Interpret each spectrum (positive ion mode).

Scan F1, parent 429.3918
411.3856(9999) C26H51O3+ (loss of H2O), 109.1017(8754) C8H13+, 393.3708(5468) C26H49O2+ (loss of 2 H2O), 127.1109(2595) C8H15O+, 383.3312(2436), 371.0528(1620), 195.0379(908), 165.0887(702), 267.2672(695) C18H35O+, 67.0560(589), 410.0581(492), 285.2855(410), 100.1122(364), 149.0991(296), 411.3557(246), 383.4404(238), 57.0731(229), 88.0799(228), 83.0851(221), 81.0693(219), 142.0794(217), 59.0612(210), 59.0685(210).
ID: C26H53O4+; most likely C26H52O4 as [M+H]+. No structure assigned. Estimated probability 0.97. RT 283 s.

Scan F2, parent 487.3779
487.3772(9999) C31H51O4+ precursor, 427.3555(6513) C29H47O2+ (loss of C2H4O2), 445.3653(4277) C29H49O3+ (loss of C2H2O), 165.0920(1594) C10H13O2+, 203.1054(1482), 177.0894(1046), 427.0218(691), 191.1100(607), 231.1408(548), 217.1246(523), 189.0909(449) C12H13O2+, 175.0730(318), 205.1235(266) C13H17O2+, 409.3440(222), 219.1426(217), 151.0750(209), 149.0964(191), 185.1040(163), 399.3264(162), 227.1476(142), 283.1963(132).
ID: The ion is C31H51O4+. Estimated probability 0.98. RT 294 s.

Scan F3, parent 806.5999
748.5439(9999) C44H77O7P+•, 661.4628(8420) C39H66O6P+, 184.0733(6583) C5H15NO4P+, 724.5396(878) C45H75NO4P+ (loss of C2H10O3), 706.4594(573), 660.4573(570), 760.5445(562), 550.3494(476), 693.4547(407), 662.4707(397), 606.4125(310), 690.4676(295), 537.3361(248), 665.4685(247).
ID: The ion is best explained as C47H85NO7P+. RT 325 s.

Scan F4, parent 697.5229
697.5220(9999) C37H75N2NaO6P+ precursor, 638.4502(4209) C34H66NNaO6P+ (loss of C3H9N), 514.4587(2719), 695.2887(110), 146.9809(105), 474.4637(86).
ID: [M+Na]+ of SM 32:1;O2, C37H75N2O6P. Estimated probability 0.97. RT 310 s.

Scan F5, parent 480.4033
463.3775(9999) C29H51O4+ (loss of NH3), 445.3661(4113) C29H49O3+ (loss of H2O + NH3), 403.3587(2326) C27H47O2+ (loss of C2H7NO2), 480.4043(2160) C29H54NO4+ precursor, 167.0681(842), 337.3472(811) C23H45O+, 427.3599(654) C29H47O2+ (loss of 2 H2O + NH3), 125.0609(652) C7H9O2+, 417.3771(538), 385.3453(489) C27H45O+ (loss of C2H9NO3), 137.0592(474) C8H9O2+, 399.3608(427) C28H47O+ (loss of CH7NO3), 177.0917(361), 127.0380(327), 319.3311(270), 409.3536(201).
ID: The ion is C29H54NO4+. Estimated probability 0.99. RT 303 s.

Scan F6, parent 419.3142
149.0240(9999) C8H5O3+, 419.3128(7152) C26H43O4+ precursor, 314.9884(4423), 275.1659(2192) C17H23O3+, 153.0551(2055) C8H9O3+, 71.0872(1973), 299.0138(1926), 85.1018(1671) C6H13+, 384.3227(1480), 402.3347(1439), 127.1471(1405) C9H19+, 293.1733(1099) C17H25O4+, 125.0573(1056), 383.3228(887), 298.9450(881), 139.0356(868), 167.0296(854), 217.0161(834), 195.0381(633), 57.0730(627), 401.3247(605), 239.1391(584), 314.9657(570), 358.9617(501), 59.0645(493), 338.9636(486), 293.1907(452), 359.0280(429), 127.1592(383), 401.3431(378), 191.1088(365), 315.0262(335), 116.9635(327), 192.9436(315), 402.2144(303), 167.0733(293).
ID: C26H43O4+; most likely C26H42O4 as [M+H]+. No structure assigned. Estimated probability 0.90. RT 268 s.
Structure candidates for C26H42O4 [M+H]+, most likely first: 0.13 Diisononyl phthalate, CC(C)CCCCCCOC(=O)c1ccccc1C(=O)OCCCCCCC(C)C | 0.13 Bis(3,5,5-trimethylhexyl) phthalate, CC(CCOC(=O)c1ccccc1C(=O)OCCC(C)CC(C)(C)C)CC(C)(C)C | 0.05 bis(4,6-dimethylheptyl) benzene-1,2-dicarboxylate, CC(C)CC(C)CCCOC(=O)c1ccccc1C(=O)OCCCC(C)CC(C)C | 0.04 bis(4,5-dimethylheptyl) benzene-1,2-dicarboxylate, CCC(C)C(C)CCCOC(=O)c1ccccc1C(=O)OCCCC(C)C(C)CC | 0.04 bis(4,5,5-trimethylhexyl) benzene-1,2-dicarboxylate, CC(CCCOC(=O)c1ccccc1C(=O)OCCCC(C)C(C)(C)C)C(C)(C)C | 0.61 none of these

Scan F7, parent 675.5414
184.0733(9999) C5H15NO4P+, 675.5391(8651) C37H76N2O6P+ precursor, 657.5297(1014) C37H74N2O5P+ (loss of H2O), 124.9998(767) C2H6O4P+, 673.3790(564), 184.9621(419), 86.0975(336).
ID: sphingomyelin; SM 32:1;O2; C37H75N2O6P; [M+H]+. RT 310 s.

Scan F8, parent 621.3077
621.3099(9999) C33H51O7P2+ precursor, 509.1834(3230) C25H35O7P2+, 565.2442(2213), 453.1227(959) C21H27O7P2+, 279.1151(584) C15H20O3P+, 223.0515(581), 335.1773(556), 271.2061(399) C19H27O+, 433.1560(272) C19H31O7P2+, 397.0622(193) C17H19O7P2+, 215.1437(179) C15H19O+, 297.1253(99), 241.0602(74), 377.0924(72), 213.1618(69), 241.1941(66), 243.1753(65).
ID: C33H51O7P2+; most likely C33H50O7P2 as [M+H]+. No structure assigned. Likely class: Benzene and substituted derivatives. Estimated probability 0.94. RT 297 s.
Structure candidates for C33H50O7P2 [M+H]+, most likely first: 0.30 CC(C)(C)c1ccc(OP2OCC3(CO2)COP(=O)(Oc2ccc(C(C)(C)C)cc2C(C)(C)C)OC3)c(C(C)(C)C)c1 | 0.04 CC(C)(C)c1ccc(OP2(=O)OCC3(CO2)COP(=O)(c2ccc(C(C)(C)C)cc2C(C)(C)C)OC3)c(C(C)(C)C)c1 (in silico) | 0.66 none of these

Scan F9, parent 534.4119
311.2578(9999) C19H35O3+, 499.3799(6835) C32H51O4+ (loss of H2O + NH3), 534.4192(5112) C32H56NO5+ precursor, 263.1684(2292) C19H21N+•, 161.1329(2054) C12H17+, 517.3781(484), 195.0273(446), 517.3168(363), 499.4057(356), 474.2961(348), 397.0419(318), 83.0853(242).
ID: The ion is C32H56NO5+. Estimated probability 0.98. RT 312 s.

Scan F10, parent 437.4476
100.1126(9999) C6H14N+, 437.4454(3703) C28H57N2O+ precursor, 377.2910(1247), 83.0861(653) C6H11+, 256.9661(342).
ID: C28H57N2O+; most likely C28H56N2O as [M+H]+. No structure assigned. Estimated probability 0.95. RT 276 s.

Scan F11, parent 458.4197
458.4193(9999) C27H56NO4+ precursor, 325.3093(1448) C21H41O2+, 174.1488(1163) C9H20NO2+, 156.1381(318) C9H18NO+, 440.4137(106) C27H54NO3+ (loss of H2O), 98.0971(95) C6H12N+.
ID: C27H56NO4+; most likely C27H55NO4 as [M+H]+. No structure assigned. Estimated probability 0.94. RT 317 s.
Structure candidates for C27H55NO4 [M+H]+, most likely first: 0.10 CCCCCCCCCCCCCCCCCC(=O)OC(C)CN(CC(C)O)CC(C)O (in silico) | 0.90 none of these

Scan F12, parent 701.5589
184.0738(9999) C5H15NO4P+, 701.5543(9828) C39H78N2O6P+ precursor, 683.5482(1047) C39H76N2O5P+ (loss of H2O), 125.0003(753) C2H6O4P+, 699.3055(660), 184.9627(377), 86.0981(334).
ID: [M+H]+ of SM 34:2;O2, C39H77N2O6P (rule-based lipid annotation). Only the total of carbons and double bonds is known. RT 319 s.

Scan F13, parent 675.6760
338.3416(9999) C22H44NO+, 675.6743(2754) C44H87N2O2+ precursor, 321.3148(1276) C22H41O+, 303.3032(657), 184.0723(221).
ID: The ion is C44H87N2O2+. Likely class: Fatty Acyls. Estimated probability 0.98. RT 277 s.

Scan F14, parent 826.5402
549.4881(9999) C35H65O4+, 826.5499(1525) C41H81NO13P+ precursor, 809.5065(947), 809.5412(736), 184.0728(550), 768.5389(471) C39H79NO11P+ (loss of C2H2O2), 766.5215(470) C39H77NO11P+ (loss of C2H4O2), 808.6030(384), 547.7308(265), 239.2311(250), 808.5711(204).
ID: PI 32:1, C41H77O13P, [M+NH4]+; phosphatidylinositol by its class-specific fragments. Only the total of carbons and double bonds is known. RT 311 s.

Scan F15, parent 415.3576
415.3547(9999) C28H47O2+ precursor, 151.0758(5668) C9H11O2+, 191.1076(2719) C12H15O2+, 177.0924(2422) C11H13O2+, 341.3005(2140), 205.1214(2051) C13H17O2+, 221.0917(1222), 232.9832(799), 397.3585(644), 123.0813(550) C8H11O+, 135.0798(451) C9H11O+, 359.3226(409), 165.0863(360), 189.1231(296), 295.2039(296), 85.0626(258), 81.0705(252) C6H9+, 219.1390(223), 239.2322(200), 236.9885(199), 179.1075(173), 397.3022(172), 355.7307(163), 67.0582(141), 257.2393(138), 256.9700(138), 233.1559(132), 187.1080(118).
ID: The ion is C28H47O2+. Estimated probability 0.97. RT 309 s.
Structure candidates for C28H46O2 [M+H]+, most likely first: 0.19 CC(C)=CCCC(C)CCCC(C)CCCC1(C)CCc2cc(O)c(C)c(C)c2O1 | 0.12 CC(C)=CCCC(C)CCCC(C)CCCC1(C)CCc2c(C)c(O)cc(C)c2O1 | 0.69 none of these

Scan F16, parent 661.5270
661.5272(9999) C36H74N2O6P+ precursor, 184.0737(7128) C5H15NO4P+, 124.9995(188).
ID: C36H74N2O6P+; most likely C36H73N2O6P as [M+H]+. No structure assigned. Estimated probability 0.99. RT 287 s.

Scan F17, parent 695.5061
695.5057(9999) C37H73N2NaO6P+ precursor, 636.4341(3093) C34H64NNaO6P+ (loss of C3H9N), 512.4440(2383), 580.5352(875), 59.0628(83), 490.4643(77).
ID: C37H73N2NaO6P+; most likely C37H73N2O6P as [M+Na]+. No structure assigned. Likely class: Sphingolipids. Estimated probability 0.97. RT 275 s.

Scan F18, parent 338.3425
338.3418(9999) C22H44NO+ precursor, 321.3156(2678) C22H41O+ (loss of NH3), 303.3045(1598) C22H39+ (loss of H2O + NH3), 83.0863(550) C6H11+, 69.0715(529), 97.1021(483) C7H13+, 135.1169(474) C10H15+, 149.1320(384) C11H17+, 121.1012(343) C9H13+, 57.0725(336), 95.0865(313) C7H11+, 55.0568(308), 81.0707(265) C6H9+, 163.1480(260) C12H19+, 109.1015(224) C8H13+, 111.1172(224) C8H15+, 114.0920(217) C6H12NO+, 71.0872(207), 128.1071(192) C7H14NO+, 240.2326(189) C15H30NO+ (loss of C7H14), 123.1170(187) C9H15+, 111.0806(183) C7H11O+, 125.0962(183) C8H13O+, 177.1638(171) C13H21+, 100.0761(171) C5H10NO+, 268.2635(169), 139.1113(168) C9H15O+, 226.2153(164) C14H28NO+, 93.0705(162) C7H9+, 107.0863(160) C8H11+, 282.2784(159), 254.2483(156) C16H32NO+ (loss of C6H12), 142.1226(154) C8H16NO+, 97.0657(152) C6H9O+, 212.2001(144) C13H26NO+, 198.1853(141) C12H24NO+.
ID: C22H43NO, seen as [M+H]+: FA 22:1 amide. RT 276 s.

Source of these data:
Species: Homo sapiens
Study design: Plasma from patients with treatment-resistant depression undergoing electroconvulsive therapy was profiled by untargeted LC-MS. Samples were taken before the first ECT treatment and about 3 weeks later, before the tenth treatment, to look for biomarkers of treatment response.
Time: baseline before first ECT
Method: QTOF positive mode
Clinical group: treatment-resistant depression
Material: blood plasma
Treatment: electroconvulsive therapy
Dataset: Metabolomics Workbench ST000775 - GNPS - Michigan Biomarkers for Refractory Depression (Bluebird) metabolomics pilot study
